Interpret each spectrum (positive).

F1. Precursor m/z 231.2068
    57.0702:45 [C4H9+]
    58.0654:12
    69.0699:15
    101.0234:119
    113.8763:11
    119.0338:33
    121.1013:15
    127.1118:16
    137.0002:10
    139.1119:16
    153.1476:9
    156.1385:26 [C9H18NO+ loss of C3H9NO]
    190.9533:11
    196.1697:238 [C12H22NO+ loss of H2O + NH3]
    213.1962:450 [C12H25N2O+ loss of H2O]
    214.1806:19 [C12H24NO2+ loss of NH3]
    219.2422:23
    231.2068:999 [C12H27N2O2+ precursor]
-> C12H27N2O2+; most likely C12H26N2O2 as [M+H]+. No structure assigned. It comes off at 7.0 min.

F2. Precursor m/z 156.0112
    65.0387:112 [C5H5+ loss of CHNO2S]
    68.0496:129 [C4H6N+ loss of C2O2S]
    68.0577:26
    79.0179:31
    82.0732:28
    92.0495:542 [C6H6N+ from *c1ccc(N)cc1]
    96.0445:24
    96.0889:53
    108.0444:999 [C6H6NO+ loss of OS]
    110.0601:341
    110.1046:90
    114.0299:32
    120.0557:51
    138.0994:31
    156.0115:165 [C6H6NO2S+ precursor]
-> Sulfanilic acid, Nc1ccc(S(=O)(=O)O)cc1; C6H7NO3S, [M+H-H2O]+. No standard was run. Likely class: Benzene and substituted derivatives. It comes off at 8.1 min.
Structure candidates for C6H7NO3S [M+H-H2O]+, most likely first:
Sulfanilic acid, Nc1ccc(S(=O)(=O)O)cc1 (0.97)
other (0.03)

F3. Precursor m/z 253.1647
    57.0702:37 [C4H9+]
    59.0494:118 [C3H7O+]
    87.0441:71 [C4H7O2+]
    89.0598:999 [C4H9O2+]
    95.0857:25
    98.9843:104
    103.0753:57 [C5H11O2+]
    107.0704:80 [C4H11O3+]
    109.1014:32
    119.0858:29
    131.0066:26
    133.0861:362 [C6H13O3+]
    133.1014:46
    138.9935:24
    141.0543:28
    147.1017:65 [C7H15O3+]
    149.9953:28
    151.0967:91 [C6H15O4+]
    177.1123:208 [C8H17O4+ loss of C3H8O2]
    189.1638:27
    195.1227:97 [C8H19O5+ loss of C3H6O]
    197.1175:133
    234.9519:168
    235.1690:42
    253.1653:174 [C11H25O6+ precursor]
-> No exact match. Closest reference: Tetraethyleneglycol monobutyl ether, CCCCOCCOCCOCCOCCO ([M+H]+ 251.1853), shifted by +1.9793 (+O -CH2). So [M+H]+ of C11H24O6. Treat the relationship as a lead only. It comes off at 8.0 min.

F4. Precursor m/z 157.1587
    55.0545:259 [C4H7+]
    57.0337:41 [C3H5O+]
    57.0702:112 [C4H9+]
    67.0545:76 [C5H7+ loss of C5H14O]
    69.0700:999 [C5H9+ loss of C5H12O]
    71.0491:60 [C4H7O+ loss of C6H14]
    79.0542:100
    81.0699:316 [C6H9+ loss of C4H12O]
    83.0127:49
    83.0492:129
    83.0855:348 [C6H11+ loss of C4H10O]
    85.0646:42 [C5H9O+ loss of C5H12]
    93.0700:390
    95.0856:315 [C7H11+ loss of C3H10O]
    97.0649:447
    97.1012:583 [C7H13+ loss of C3H8O]
    99.0807:83 [C6H11O+ loss of C4H10]
    101.0232:56
    101.0596:57
    111.0440:48
    111.0805:350
    111.1169:374 [C8H15+ loss of C2H6O]
    121.0646:41
    121.1013:549
    129.0909:38
    139.0755:490
    139.1119:876
    143.0339:35
-> C10H21O+; most likely C10H20O as [M+H]+. No structure assigned. It comes off at 2.7 min.
Structure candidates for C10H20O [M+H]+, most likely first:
Menthol(-), CC1CCC(C(C)C)C(O)C1 (0.08)
Dihydromyrcenol, C=CC(C)CCCC(C)(C)O (0.06)
Rhodinol, C=C(C)CCCC(C)CCO (0.04)
other (0.82)

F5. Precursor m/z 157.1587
    55.0546:283 [C4H7+]
    57.0337:60 [C3H5O+]
    57.0701:118 [C4H9+]
    67.0543:152 [C5H7+ loss of C5H14O]
    69.0700:999 [C5H9+ loss of C5H12O]
    71.0492:103 [C4H7O+ loss of C6H14]
    71.0858:47 [C5H11+ loss of C5H10O]
    79.0542:184
    81.0699:407 [C6H9+ loss of C4H12O]
    83.0490:196
    83.0856:336 [C6H11+ loss of C4H10O]
    85.0647:73 [C5H9O+ loss of C5H12]
    93.0700:444
    95.0856:383 [C7H11+ loss of C3H10O]
    97.0648:471
    97.1012:724 [C7H13+ loss of C3H8O]
    99.0803:54 [C6H11O+ loss of C4H10]
    101.0597:63
    111.0442:75
    111.0805:428
    111.1169:435 [C8H15+ loss of C2H6O]
    113.0958:57 [C7H13O+ loss of C3H8]
    121.0646:50
    121.1012:582
    129.0910:97
    139.0754:689
    139.1118:869
    143.0340:68
-> C10H21O+; most likely C10H20O as [M+H]+. No structure assigned. It comes off at 3.8 min.
Structure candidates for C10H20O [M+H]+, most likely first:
Menthol(-), CC1CCC(C(C)C)C(O)C1 (0.08)
Dihydromyrcenol, C=CC(C)CCCC(C)(C)O (0.06)
Rhodinol, C=C(C)CCCC(C)CCO (0.04)
other (0.82)

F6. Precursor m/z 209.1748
    57.0702:44 [C4H9+]
    69.0700:999 [C5H9+]
    83.0856:49 [C6H11+]
    87.0805:103 [C5H11O+]
    93.0701:87 [C7H9+]
    95.0856:104 [C7H11+]
    97.0649:40 [C6H9O+]
    105.0910:77 [C5H13O2+]
    107.0856:98 [C8H11+]
    109.0650:40
    109.1012:106 [C8H13+]
    121.1011:91 [C9H13+ loss of CH12O4]
    123.1168:46 [C9H15+ loss of CH10O4]
    125.0961:77 [C8H13O+ loss of C2H12O3]
    133.1013:37
    135.0807:52
    135.1169:144
    149.0964:93
    149.1325:147
    151.1486:35
    153.0912:116
    153.1276:88
    163.1480:82
    173.1329:47
    190.9529:35
    191.1070:59
    191.1429:154
    191.1795:154
-> Composition C10H25O4+; not identified further. Another ion of the same compound would help confirm this. It comes off at 7.0 min.

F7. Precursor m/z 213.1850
    55.0546:329 [C4H7+]
    57.0702:443 [C4H9+]
    69.0700:839 [C5H9+]
    71.0857:277 [C5H11+]
    81.0701:361 [C6H9+]
    83.0856:999 [C6H11+]
    93.0699:286 [C7H9+]
    95.0856:449 [C7H11+]
    97.0650:312 [C6H9O+]
    97.1012:888 [C7H13+]
    107.0857:377 [C8H11+]
    109.1014:317 [C8H13+]
    111.0805:328 [C7H11O+]
    111.1170:503 [C8H15+]
    121.1013:356
    125.0962:301 [C8H13O+ loss of C5H12O]
    135.1169:302 [C10H15+ loss of C3H10O2]
    137.1325:237 [C10H17+ loss of C3H8O2]
    139.0756:642
    139.1118:279 [C9H15O+ loss of C4H10O]
    149.1330:325 [C11H17+ loss of C2H8O2]
    153.0908:240
    177.1275:295
    177.1636:647 [C13H21+ loss of 2 H2O]
    190.0046:226
    195.1380:755
    195.1746:434 [C13H23O+ loss of H2O]
    213.1849:713 [C13H25O2+ precursor]
-> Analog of 5-Dodecanolide (CCCCCCCC1CCCC(=O)O1); mass difference +14.0157, +CH2. So [M+H]+ of C13H24O2. Suggests one more CH2 (methylated form or homolog). The scaffold is a hypothesis. It comes off at 7.7 min.

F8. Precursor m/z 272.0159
    54.9549:43
    101.0169:356 [C3H5N2S+]
    108.0444:205 [C6H6NO+]
    110.0598:50 [C6H8NO+]
    119.9686:48
    124.0395:374 [C6H6NO2+]
    141.8997:44
    172.0064:999 [C6H6NO3S+]
    194.2300:49
    215.9266:52
    221.2337:52
    230.2204:66
    244.1509:48
    246.0672:65
    272.0157:542 [C9H10N3O3S2+ precursor]
-> C9H10N3O3S2+; most likely C9H9N3O3S2 as [M+H]+. No structure assigned. It comes off at 7.9 min.
Structure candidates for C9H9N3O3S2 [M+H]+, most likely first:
Nc1ccc(S(=O)(=O)Nc2nccs2)cc1O (in silico) (0.13)
4-(hydroxyamino)-N-(1,3-thiazol-2-yl)benzenesulfonamide, O=S(=O)(Nc1nccs1)c1ccc(NO)cc1 (0.04)
3-amino-4-hydroxy-N-(1,3-thiazol-2-yl)benzenesulfonamide, Nc1cc(S(=O)(=O)Nc2nccs2)ccc1O (0.04)
other (0.79)

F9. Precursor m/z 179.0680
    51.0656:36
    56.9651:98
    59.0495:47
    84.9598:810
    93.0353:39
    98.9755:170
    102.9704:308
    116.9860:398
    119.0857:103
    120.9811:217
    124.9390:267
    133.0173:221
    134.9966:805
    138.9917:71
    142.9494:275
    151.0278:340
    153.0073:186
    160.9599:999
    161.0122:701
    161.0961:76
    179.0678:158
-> No confident match or formula. It comes off at 6.0 min.

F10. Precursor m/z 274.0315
    58.9132:29
    62.0372:32
    92.0496:83 [C6H6N+]
    101.0169:398 [C3H5N2S+]
    108.0446:127 [C6H6NO+]
    119.0274:73 [C3H7N2OS+]
    137.9915:42
    147.9819:49
    156.0116:999 [C6H6NO2S+]
    187.8335:39
    193.0485:39
    217.0629:139
    247.8935:52
    274.0318:367 [C9H12N3O3S2+ precursor]
-> C9H12N3O3S2+; most likely C9H11N3O3S2 as [M+H]+. No structure assigned. Likely class: Benzene and substituted derivatives. It comes off at 7.8 min.
Structure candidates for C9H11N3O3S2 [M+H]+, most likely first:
Nc1ccc(S(=O)(=O)NC2=NC(O)CS2)cc1 (in silico) (0.12)
Nc1ccc(S(=O)(=O)NC2=NCCS2=O)cc1 (in silico) (0.04)
other (0.84)

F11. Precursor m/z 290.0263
    68.0496:23 [C4H6N+]
    92.0496:84 [C6H6N+]
    108.0445:179 [C6H6NO+]
    110.0601:20 [C6H8NO+]
    117.0118:290
    135.0227:24 [C3H7N2O2S+]
    156.0115:999 [C6H6NO2S+]
    174.0223:25 [C6H8NO3S+]
    290.0265:281 [C9H12N3O4S2+ precursor]
-> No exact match. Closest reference: Sulfathiazole, Nc1ccc(S(=O)(=O)Nc2nccs2)cc1 ([M+H]+ 256.0209), shifted by +34.0055 (+H2O2). Formula C9H11N3O4S2, [M+H]+. Suggests two hydroxyls across a double bond. The scaffold is a hypothesis. It comes off at 8.1 min.

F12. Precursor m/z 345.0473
    74.0237:24
    92.0496:21
    93.0574:17
    101.0168:18
    105.0118:142 [C2H5N2OS+]
    108.0445:116 [C6H6NO+]
    125.0295:116 [C6H7NS+•]
    133.0068:285 [C3H5N2O2S+]
    140.0167:66 [C6H6NOS+]
    146.9683:146 [C3H3N2OS2+]
    150.0247:93 [C7H6N2S+•]
    156.0115:223 [C6H6NO2S+]
    157.0194:166 [C6H7NO2S+•]
    157.0762:31
    162.9631:44 [C3H3N2O2S2+]
    166.0652:30
    181.0761:214
    182.0841:803 [C12H10N2+•]
    183.0919:216 [C12H11N2+]
    185.0710:70 [C11H9N2O+]
    196.0869:22
    197.0711:43 [C12H9N2O+]
    199.0867:40 [C12H11N2O+]
    213.0662:33 [C12H9N2O2+]
    214.0737:33
    246.9859:39
    281.0858:670 [C15H13N4S+ loss of O2S]
    345.0476:999 [C15H13N4O2S2+ precursor]
-> C15H13N4O2S2+; most likely C15H12N4O2S2 as [M+H]+. No structure assigned. It comes off at 8.3 min.

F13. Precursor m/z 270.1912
    59.0494:91 [C3H7O+]
    74.0987:31
    87.9468:28
    89.0598:999 [C4H9O2+]
    90.9585:27
    100.0091:63
    103.0754:114 [C5H11O2+]
    107.0703:45 [C4H11O3+]
    123.0115:40
    127.0864:33
    131.0703:53 [C6H11O3+]
    131.9691:33
    133.0861:437 [C6H13O3+]
    147.1018:100 [C7H15O3+]
    151.0967:157 [C6H15O4+]
    154.0337:33
    161.0170:71
    177.1122:360 [C8H17O4+ loss of C3H11NO2]
    189.0118:66
    190.0045:48
    191.1276:39
    195.1229:78 [C8H19O5+ loss of C3H9NO]
    220.8631:50
    235.1540:43 [C11H23O5+ loss of H2O + NH3]
    240.0022:261
    253.1647:977 [C11H25O6+ loss of NH3]
-> C11H28NO6+; most likely C11H24O6 as [M+NH4]+. No structure assigned. Likely class: Organooxygen compounds. It comes off at 8.0 min.
Structure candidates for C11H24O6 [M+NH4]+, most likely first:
CC(CO)OCCOCCOCCOCCO (in silico) (0.10)
CC(O)COCCOCCOCCOCCO (0.10)
2,5,8,11,14-Pentaoxahexadecan-16-ol, COCCOCCOCCOCCOCCO (0.07)
other (0.73)

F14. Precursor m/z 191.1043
    57.0702:272 [C4H9+]
    59.0494:999 [C3H7O+]
    71.0856:42 [C5H11+]
    73.0284:83 [C3H5O2+]
    85.1012:240 [C6H13+]
    89.0597:242
    93.0699:46 [C7H9+ loss of C3H7NaO2]
    95.0855:50 [C7H11+ loss of C3H5NaO2]
    99.0805:40 [C6H11O+ loss of C4H5NaO]
    107.0704:152
    107.0856:44 [C8H11+ loss of C2H5NaO2]
    115.1118:58 [C7H15O+ loss of C3HNaO]
    117.0698:37
    119.0856:75 [C9H11+ loss of CH5NaO2]
    121.1012:94 [C9H13+ loss of CH3NaO2]
    129.0911:40
    131.0856:41 [C10H11+ loss of H5NaO2]
    135.0805:117 [C9H11O+ loss of CH5NaO]
    135.1169:235
    145.0649:157
    145.1015:133
    149.1324:40
    167.9639:34
    167.9717:35
    173.0601:176
    173.0963:251
    173.1326:35
    191.1052:542 [C10H16NaO2+ precursor]
-> Composition C10H16NaO2+; not identified further. It comes off at 2.2 min.

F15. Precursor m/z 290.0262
    92.0496:62 [C6H6N+]
    108.0445:168 [C6H6NO+]
    117.0118:297
    135.0226:24 [C3H7N2O2S+]
    156.0115:999 [C6H6NO2S+]
    290.0265:291 [C9H12N3O4S2+ precursor]
-> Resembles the [M+H]+ spectrum of Sulfathiazole (Nc1ccc(S(=O)(=O)Nc2nccs2)cc1, m/z 256.0209); the precursor differs by +H2O2. So [M+H]+ of C9H11N3O4S2. Likely change: two hydroxyls across a double bond. The link is tentative. It comes off at 8.5 min.

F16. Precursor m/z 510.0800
    94.0653:27
    140.0167:89 [C6H6NOS+]
    156.0116:117
    157.0148:22
    172.0555:24
    196.9952:111
    197.9986:31
    215.9895:48
    216.0024:57
    252.0384:89
    256.0211:45
    270.0491:52
    297.9896:39
    316.0004:999 [C11H5F3N3O3S+]
    353.0042:23
    354.0107:36
    492.0700:541 [C19H13F3N7O4S+ loss of H2O]
-> The ion is best explained as C19H15F3N7O5S+. It comes off at 8.5 min.

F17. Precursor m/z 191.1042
    55.0544:31 [C4H7+]
    57.0701:164 [C4H9+]
    59.0494:615 [C3H7O+]
    79.1012:33
    80.0331:31
    85.1011:163 [C6H13+]
    89.0597:193
    107.0702:130
    107.0857:72 [C8H11+ loss of C2H5NaO2]
    131.0856:59 [C10H11+ loss of H5NaO2]
    135.0803:45 [C9H11O+ loss of CH5NaO]
    135.1168:99
    145.0650:80
    145.1013:92
    171.2213:40
    173.0596:98
    173.0962:183
    191.1045:999 [C10H16NaO2+ precursor]
-> Composition C10H16NaO2+; not identified further. It comes off at 2.6 min.

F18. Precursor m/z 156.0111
    65.0388:121 [C5H5+ loss of CHNO2S]
    68.0496:113 [C4H6N+ loss of C2O2S]
    92.0496:798 [C6H6N+ from *c1ccc(N)cc1]
    96.0444:22
    108.0444:999 [C6H6NO+ loss of OS]
    110.0601:304
    120.0557:38
    156.0115:185 [C6H6NO2S+ precursor]
-> Sulfanilic acid, Nc1ccc(S(=O)(=O)O)cc1; C6H7NO3S, [M+H-H2O]+. No standard was run. Likely class: Benzene and substituted derivatives. It comes off at 8.5 min.
Structure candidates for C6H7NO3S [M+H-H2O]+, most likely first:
Sulfanilic acid, Nc1ccc(S(=O)(=O)O)cc1 (0.99)
other (0.01)

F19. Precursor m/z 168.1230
    62.9553:23
    72.9372:37
    74.9925:26
    82.0734:27
    89.0598:892 [C4H9O2+ loss of C2H9NO2]
    90.9477:112
    105.9350:28
    105.9630:611
    107.0704:79 [C4H11O3+ loss of C2H7NO]
    107.0854:40
    108.0890:61
    108.9584:94
    109.0648:31
    109.1015:27
    122.1045:58
    123.9454:48
    123.9738:52
    125.9610:32
    126.0991:23
    131.9507:49
    133.0859:148 [C6H13O3+ loss of H2O + NH3]
    144.9974:26
    149.9537:71
    149.9614:453
    150.0996:59
    150.1363:38
    151.0966:999 [C6H15O4+ loss of NH3]
-> C6H18NO4+; most likely C6H14O4 as [M+NH4]+. No structure assigned. Likely class: Organooxygen compounds. It comes off at 6.8 min.
Structure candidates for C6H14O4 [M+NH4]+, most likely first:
Triethylene glycol, OCCOCCOCCO (0.47)
other (0.53)

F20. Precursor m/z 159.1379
    55.0546:125 [C4H7+]
    57.0338:479 [C3H5O+]
    57.0702:115 [C4H9+]
    67.0544:121 [C5H7+ loss of C4H12O2]
    69.0700:176 [C5H9+ loss of C4H10O2]
    71.0492:223 [C4H7O+ loss of C5H12O]
    71.0857:168 [C5H11+ loss of C4H8O2]
    81.0700:375 [C6H9+ loss of C3H10O2]
    85.0284:118
    89.0598:535
    95.0491:123
    95.0856:999 [C7H11+ loss of C2H8O2]
    97.0648:126 [C6H9O+ loss of C3H10O]
    99.0442:239
    99.0806:233 [C6H11O+ loss of C3H8O]
    103.0754:295 [C5H11O2+ loss of C4H8]
    113.0599:131
    113.0961:395 [C7H13O+ loss of C2H6O]
    116.9661:133
    117.0546:187
    117.0697:123
    123.0806:271
    131.0857:241
    141.0547:104
    141.0911:512
    146.9615:126
    153.9561:118
    159.1381:277 [C9H19O2+ precursor]
-> C9H19O2+; most likely C9H18O2 as [M+H]+. No structure assigned. It comes off at 8.6 min.
Structure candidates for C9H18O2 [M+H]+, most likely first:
7-methyloctanoic acid, CC(C)CCCCCC(=O)O (0.03)
Perlargonic acid, CCCCCCCCC(=O)O (0.03)
6-methyloctanoic acid, CCC(C)CCCCC(=O)O (0.03)
4-Methyl-octanoic Acid, CCCCC(C)CCC(=O)O (0.03)
other (0.88)

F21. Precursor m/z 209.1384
    59.0494:179 [C3H7O+]
    83.0855:47 [C6H11+]
    89.0598:999 [C4H9O2+]
    93.0700:45 [C7H9+]
    95.0856:86 [C7H11+]
    103.0754:189 [C5H11O2+]
    107.0703:107 [C4H11O3+]
    107.0856:88 [C8H11+]
    109.1014:75 [C8H13+]
    121.1013:78
    123.0235:35
    125.0962:47 [C8H13O+ loss of CH8O4]
    133.0860:553 [C6H13O3+ loss of C3H8O2]
    135.0808:48
    135.1167:123
    147.1019:41 [C7H15O3+ loss of C2H6O2]
    149.0964:58
    149.1326:53
    151.0967:158 [C6H15O4+ loss of C3H6O]
    151.1121:40
    153.0910:100
    153.1275:43
    163.1482:65
    173.1330:37
    191.1066:34
    191.1430:57
    191.1798:137
    209.1386:83 [C9H21O5+ precursor]
-> Composition C9H21O5+; not identified further. Likely class: Organooxygen compounds. It comes off at 7.5 min.

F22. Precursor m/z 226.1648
    51.0806:51
    59.0494:115 [C3H7O+]
    66.0848:56
    89.0597:746 [C4H9O2+]
    91.0543:142 [C7H7+]
    103.0755:243 [C5H11O2+]
    107.0702:60 [C4H11O3+]
    125.0888:68
    133.0859:893 [C6H13O3+ loss of C3H11NO2]
    147.1018:63 [C7H15O3+ loss of C2H9NO2]
    149.8962:61
    151.0965:300 [C6H15O4+ loss of C3H9NO]
    155.0701:54
    157.9808:52
    163.9886:222
    177.9743:67
    181.9966:75
    191.1278:120 [C9H19O4+ loss of H2O + NH3]
    199.9288:207
    208.0128:110
    209.1385:999 [C9H21O5+ loss of NH3]
-> C9H24NO5+; most likely C9H20O5 as [M+NH4]+. No structure assigned. Likely class: Organooxygen compounds. It comes off at 7.5 min.
Structure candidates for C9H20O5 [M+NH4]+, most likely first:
COCCOCCOCCOCCO (0.45)
3-[2-[2-(2-hydroxyethoxy)ethoxy]ethoxy]propan-1-ol, OCCCOCCOCCOCCO (in silico) (0.05)
1-[2-[2-(2-hydroxyethoxy)ethoxy]ethoxy]propan-2-ol, CC(O)COCCOCCOCCO (in silico) (0.03)
other (0.47)

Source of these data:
Method: laboratory 24
Run type: pooled QC
Title: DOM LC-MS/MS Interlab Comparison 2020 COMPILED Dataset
